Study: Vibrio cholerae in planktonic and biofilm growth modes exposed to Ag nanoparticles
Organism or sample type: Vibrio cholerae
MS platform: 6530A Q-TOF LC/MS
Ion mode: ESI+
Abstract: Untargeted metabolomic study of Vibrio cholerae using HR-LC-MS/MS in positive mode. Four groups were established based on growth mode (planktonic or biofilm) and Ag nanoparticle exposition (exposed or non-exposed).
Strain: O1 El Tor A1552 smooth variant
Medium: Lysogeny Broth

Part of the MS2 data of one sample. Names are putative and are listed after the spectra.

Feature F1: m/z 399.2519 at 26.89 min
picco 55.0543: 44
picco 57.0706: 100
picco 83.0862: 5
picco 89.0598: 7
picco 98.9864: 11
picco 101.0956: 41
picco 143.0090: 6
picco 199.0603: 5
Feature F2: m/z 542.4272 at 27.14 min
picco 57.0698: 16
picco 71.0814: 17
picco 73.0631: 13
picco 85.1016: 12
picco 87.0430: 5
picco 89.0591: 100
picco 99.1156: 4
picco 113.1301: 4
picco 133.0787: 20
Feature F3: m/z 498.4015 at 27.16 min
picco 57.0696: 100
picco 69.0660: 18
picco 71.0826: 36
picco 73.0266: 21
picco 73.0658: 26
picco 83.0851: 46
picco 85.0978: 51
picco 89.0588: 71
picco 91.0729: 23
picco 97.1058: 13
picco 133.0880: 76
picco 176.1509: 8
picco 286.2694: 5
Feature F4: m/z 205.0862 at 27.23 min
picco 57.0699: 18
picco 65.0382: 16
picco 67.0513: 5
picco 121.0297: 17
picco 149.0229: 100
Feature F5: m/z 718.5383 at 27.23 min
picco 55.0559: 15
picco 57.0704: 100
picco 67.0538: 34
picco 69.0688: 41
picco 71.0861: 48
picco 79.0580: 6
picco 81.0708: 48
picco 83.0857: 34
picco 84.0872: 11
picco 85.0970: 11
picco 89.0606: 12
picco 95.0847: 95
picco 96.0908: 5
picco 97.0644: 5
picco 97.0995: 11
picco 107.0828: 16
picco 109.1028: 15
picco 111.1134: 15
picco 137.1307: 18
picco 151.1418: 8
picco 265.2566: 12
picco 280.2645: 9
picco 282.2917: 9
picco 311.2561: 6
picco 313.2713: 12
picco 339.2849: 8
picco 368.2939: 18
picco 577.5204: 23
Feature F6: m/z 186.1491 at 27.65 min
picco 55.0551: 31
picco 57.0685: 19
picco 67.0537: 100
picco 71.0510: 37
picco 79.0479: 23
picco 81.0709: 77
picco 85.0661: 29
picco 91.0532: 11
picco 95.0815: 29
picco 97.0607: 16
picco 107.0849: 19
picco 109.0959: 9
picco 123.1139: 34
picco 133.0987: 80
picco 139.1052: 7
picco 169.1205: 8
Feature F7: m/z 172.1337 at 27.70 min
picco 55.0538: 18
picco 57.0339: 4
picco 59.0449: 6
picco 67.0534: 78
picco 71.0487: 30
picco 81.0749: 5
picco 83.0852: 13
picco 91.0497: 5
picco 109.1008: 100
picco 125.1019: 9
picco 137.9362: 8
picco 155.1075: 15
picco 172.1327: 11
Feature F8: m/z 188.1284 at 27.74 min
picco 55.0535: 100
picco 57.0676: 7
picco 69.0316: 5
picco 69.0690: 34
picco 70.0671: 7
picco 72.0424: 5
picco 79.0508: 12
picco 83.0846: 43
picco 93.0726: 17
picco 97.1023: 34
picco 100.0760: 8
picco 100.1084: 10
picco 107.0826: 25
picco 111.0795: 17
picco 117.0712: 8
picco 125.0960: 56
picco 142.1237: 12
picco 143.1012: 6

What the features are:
F1 (399.2519): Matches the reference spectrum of Tri(butoxyethyl)phosphate. Formula C18H39O7P, ion [M+H]+, structure CCCCOCCOP(=O)(OCCOCCCC)OCCOCCCC.
Peak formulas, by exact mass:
  55.0543 = C4H7+
  57.0706 = C4H9+ from *CCCC
  83.0862 = C6H11+
  89.0598 = C4H9O2+
  101.0956 = C6H13O+ from *CCOCCCC
  143.0090 = C2H8O5P+
F2 (542.4272): Likely formula C27H56O9 ([M+NH4]+, ion C27H60NO9+). Class: Organooxygen compounds.
Candidates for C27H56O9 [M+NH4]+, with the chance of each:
  CCCCCCCCCCCOCCOCCOCCOCCOCCOCCOCCOCCO: 50%
  something else: 50%
Peak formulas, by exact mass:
  57.0698 = C4H9+
  73.0631 = C4H9O+
  85.1016 = C6H13+
  87.0430 = C4H7O2+
  89.0591 = C4H9O2+
  99.1156 = C7H15+
F3 (498.4015): Ion formula C25H56NO8+; adduct and structure open. Class: Organooxygen compounds.
Peak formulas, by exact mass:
  57.0696 = C4H9+
  73.0266 = C3H5O2+
  73.0658 = C4H9O+
  83.0851 = C6H11+
  89.0588 = C4H9O2+
F4 (205.0862): Ion formula C12H13O3+; adduct and structure open. Class: Benzene and substituted derivatives.
Peak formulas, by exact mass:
  57.0699 = C4H9+ loss of C8H4O3
  65.0382 = C5H5+ loss of C7H8O3
  149.0229 = C8H5O3+ loss of C4H8
F5 (718.5383): [M+H]+ of PE 34:1, C39H76NO8P.
Peak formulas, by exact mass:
  57.0704 = C4H9+
  67.0538 = C5H7+
  69.0688 = C5H9+
  71.0861 = C5H11+
  81.0708 = C6H9+
  83.0857 = C6H11+
  95.0847 = C7H11+
  97.0644 = C6H9O+
  97.0995 = C7H13+
  137.1307 = C10H17+
  280.2645 = C18H34NO+
  311.2561 = C19H35O3+
  313.2713 = C19H37O3+
  339.2849 = C21H39O3+
  577.5204 = C37H69O4+ loss of C2H8NO4P
F6 (186.1491): Ion formula C10H20NO2+; adduct and structure open.
Peak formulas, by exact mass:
  55.0551 = C4H7+ loss of C6H13NO2
  57.0685 = C4H9+ loss of C6H11NO2
  67.0537 = C5H7+ loss of C5H13NO2
  81.0709 = C6H9+ loss of C4H11NO2
  91.0532 = C7H7+ loss of C3H13NO2
  107.0849 = C8H11+ loss of C2H9NO2
  169.1205 = C10H17O2+ loss of NH3
F7 (172.1337): Ion formula C9H18NO2+; adduct and structure open.
Peak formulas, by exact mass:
  55.0538 = C4H7+ loss of C5H11NO2
  57.0339 = C3H5O+ loss of C6H13NO
  67.0534 = C5H7+ loss of C4H11NO2
  71.0487 = C4H7O+ loss of C5H11NO
  83.0852 = C6H11+ loss of C3H7NO2
  109.1008 = C8H13+ loss of CH5NO2
  155.1075 = C9H15O2+ loss of NH3
  172.1327 = C9H18NO2+ precursor
F8 (188.1284): Ion formula C9H18NO3+; adduct and structure open.
Peak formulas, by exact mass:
  55.0535 = C4H7+ loss of C5H11NO3
  69.0316 = C4H5O+ loss of C5H13NO2
  69.0690 = C5H9+ loss of C4H9NO3
  72.0424 = C3H6NO+ loss of C6H12O2
  83.0846 = C6H11+ loss of C3H7NO3
  97.1023 = C7H13+ loss of C2H5NO3
  100.0760 = C5H10NO+ loss of C4H8O2
  111.0795 = C7H11O+ loss of C2H7NO2
  125.0960 = C8H13O+ loss of CH5NO2
